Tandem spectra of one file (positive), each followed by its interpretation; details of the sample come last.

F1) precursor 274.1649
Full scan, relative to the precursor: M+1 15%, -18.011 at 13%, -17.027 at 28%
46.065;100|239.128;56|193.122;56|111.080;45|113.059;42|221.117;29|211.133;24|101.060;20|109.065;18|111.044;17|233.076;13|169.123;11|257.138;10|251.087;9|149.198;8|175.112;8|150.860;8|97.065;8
Composition C13H24NO5+; not identified further. Confidence 0.96. It comes off at 670 s. Energy setting: 20.

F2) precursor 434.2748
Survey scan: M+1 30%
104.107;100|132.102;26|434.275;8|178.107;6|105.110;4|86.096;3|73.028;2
Level 4: C21H40NO8+. It comes off at 670 s. Energy setting: 35.

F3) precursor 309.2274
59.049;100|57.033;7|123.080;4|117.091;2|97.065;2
Likely formula C15H32O6 ([M+H]+, ion C15H33O6+). Likely class: Organooxygen compounds. Confidence 0.98. It comes off at 687 s. Energy setting: 35.
Ranked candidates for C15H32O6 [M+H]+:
  PPG (5), CC(O)COC(C)COC(C)COC(C)COC(C)CO 28%
  CC(O)COCC(C)OC(C)COCC(C)OC(C)CO 8%
  CC(O)COC(C)COCC(C)OCC(C)OCC(C)O 4%
  OCCCOCCCOCCCOCCCOCCCO 3%
  something else 57%

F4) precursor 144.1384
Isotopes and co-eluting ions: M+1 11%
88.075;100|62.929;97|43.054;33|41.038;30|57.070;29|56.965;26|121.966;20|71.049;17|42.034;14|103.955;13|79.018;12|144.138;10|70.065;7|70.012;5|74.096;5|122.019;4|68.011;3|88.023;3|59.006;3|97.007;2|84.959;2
Likely formula C8H17NO ([M+H]+, ion C8H18NO+). Confidence 0.96. It comes off at 696 s. Energy setting: 35.

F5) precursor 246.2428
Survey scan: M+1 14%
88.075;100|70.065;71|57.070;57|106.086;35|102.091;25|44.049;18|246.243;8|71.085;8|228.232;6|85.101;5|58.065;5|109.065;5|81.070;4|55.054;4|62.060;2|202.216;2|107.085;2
Composition C14H32NO2+; not identified further. Confidence 1.00. It comes off at 704 s. Energy setting: 45.

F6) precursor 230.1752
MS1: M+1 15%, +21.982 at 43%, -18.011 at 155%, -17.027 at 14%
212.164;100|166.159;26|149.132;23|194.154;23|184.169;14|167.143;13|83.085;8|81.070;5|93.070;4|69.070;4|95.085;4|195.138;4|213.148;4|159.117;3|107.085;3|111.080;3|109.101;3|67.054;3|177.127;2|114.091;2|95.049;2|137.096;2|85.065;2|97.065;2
Likely formula C12H23NO3 ([M+H]+, ion C12H24NO3+). Likely class: Fatty Acyls. Confidence 0.98. It comes off at 709 s. Energy setting: 20.
Ranked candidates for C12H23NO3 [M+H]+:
  12-amino-12-oxododecanoic acid, NC(=O)CCCCCCCCCCC(=O)O (in silico) 21%
  something else 79%

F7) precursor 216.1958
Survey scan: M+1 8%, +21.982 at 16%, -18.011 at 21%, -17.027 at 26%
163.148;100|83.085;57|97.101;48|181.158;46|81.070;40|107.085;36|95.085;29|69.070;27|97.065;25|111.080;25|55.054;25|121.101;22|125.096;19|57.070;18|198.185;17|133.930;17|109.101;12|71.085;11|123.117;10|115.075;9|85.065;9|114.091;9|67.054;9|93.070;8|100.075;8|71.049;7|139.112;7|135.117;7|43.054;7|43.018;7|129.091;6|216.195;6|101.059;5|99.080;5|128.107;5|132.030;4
Composition C12H26NO2+; not identified further. Likely class: Fatty Acyls. Confidence 1.00. It comes off at 718 s. Energy setting: 20.

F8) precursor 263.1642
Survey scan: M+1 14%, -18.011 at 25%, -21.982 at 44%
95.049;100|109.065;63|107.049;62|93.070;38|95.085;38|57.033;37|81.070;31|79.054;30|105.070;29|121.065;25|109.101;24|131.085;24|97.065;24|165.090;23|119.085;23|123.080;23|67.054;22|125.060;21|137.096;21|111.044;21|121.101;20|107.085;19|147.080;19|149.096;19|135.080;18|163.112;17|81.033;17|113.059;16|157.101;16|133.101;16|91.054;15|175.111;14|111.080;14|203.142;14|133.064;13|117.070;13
Composition C16H23O3+; not identified further. Confidence 1.00. It comes off at 723 s. Energy setting: 35.

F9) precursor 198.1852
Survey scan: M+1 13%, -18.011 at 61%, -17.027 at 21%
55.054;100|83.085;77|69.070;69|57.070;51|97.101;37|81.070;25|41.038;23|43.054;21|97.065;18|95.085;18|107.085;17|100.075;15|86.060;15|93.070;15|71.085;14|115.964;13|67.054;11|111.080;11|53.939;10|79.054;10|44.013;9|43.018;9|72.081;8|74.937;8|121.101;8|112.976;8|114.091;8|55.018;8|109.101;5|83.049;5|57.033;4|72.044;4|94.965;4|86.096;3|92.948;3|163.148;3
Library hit: Azacyclotridecan-2-one; C12H23NO; [M+H]+; O=C1CCCCCCCCCCCN1. The isomer N-Octyl-2-pyrrolidone (CCCCCCCCN1CCCC1=O) fits about as well. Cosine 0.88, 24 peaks. It comes off at 733 s. Energy setting: 35.

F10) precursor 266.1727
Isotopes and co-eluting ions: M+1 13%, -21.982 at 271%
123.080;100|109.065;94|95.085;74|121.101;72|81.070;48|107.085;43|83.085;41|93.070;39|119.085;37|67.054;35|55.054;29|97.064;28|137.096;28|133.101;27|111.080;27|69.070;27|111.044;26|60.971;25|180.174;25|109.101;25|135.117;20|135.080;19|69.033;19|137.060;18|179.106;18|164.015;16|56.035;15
Composition C13H25NNaO3+; not identified further. Another ion of the same compound would help confirm this. Confidence 0.98. It comes off at 734 s. Energy setting: 35.

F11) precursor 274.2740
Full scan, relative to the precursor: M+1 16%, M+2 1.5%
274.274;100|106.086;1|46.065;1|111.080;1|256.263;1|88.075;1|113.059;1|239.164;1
Composition C16H36NO2+; not identified further. Confidence 0.99. It comes off at 739 s. Energy setting: 20.
Ranked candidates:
  Palmitic acid, CCCCCCCCCCCCCCCC(=O)O as [M+NH4]+ 30%
  Lauryldiethanolamine, CCCCCCCCCCCCN(CCO)CCO as [M+H]+ 6%
  Methyl pentadecanoate, CCCCCCCCCCCCCCC(=O)OC as [M+NH4]+ 5%
  something else 59%

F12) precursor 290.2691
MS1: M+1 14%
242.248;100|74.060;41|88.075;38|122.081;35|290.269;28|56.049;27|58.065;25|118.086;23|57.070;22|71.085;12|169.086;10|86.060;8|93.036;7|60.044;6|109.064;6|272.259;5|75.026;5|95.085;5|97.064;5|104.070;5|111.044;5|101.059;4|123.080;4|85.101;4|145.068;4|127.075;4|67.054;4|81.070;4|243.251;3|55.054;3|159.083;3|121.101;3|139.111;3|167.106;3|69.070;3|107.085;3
Composition C16H36NO3+; not identified further. Likely class: Organonitrogen compounds. Confidence 0.99. It comes off at 744 s. Energy setting: 35.

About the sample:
Source: Homo sapiens
MS platform: Thermo Orbitrap Fusion Lumos Tribrid
Treatment: untreated control
Material: CAR-T cells
Health: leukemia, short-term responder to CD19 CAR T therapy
Method: reversed-phase positive mode
Sample metadata: outcome: Short term responders
Study: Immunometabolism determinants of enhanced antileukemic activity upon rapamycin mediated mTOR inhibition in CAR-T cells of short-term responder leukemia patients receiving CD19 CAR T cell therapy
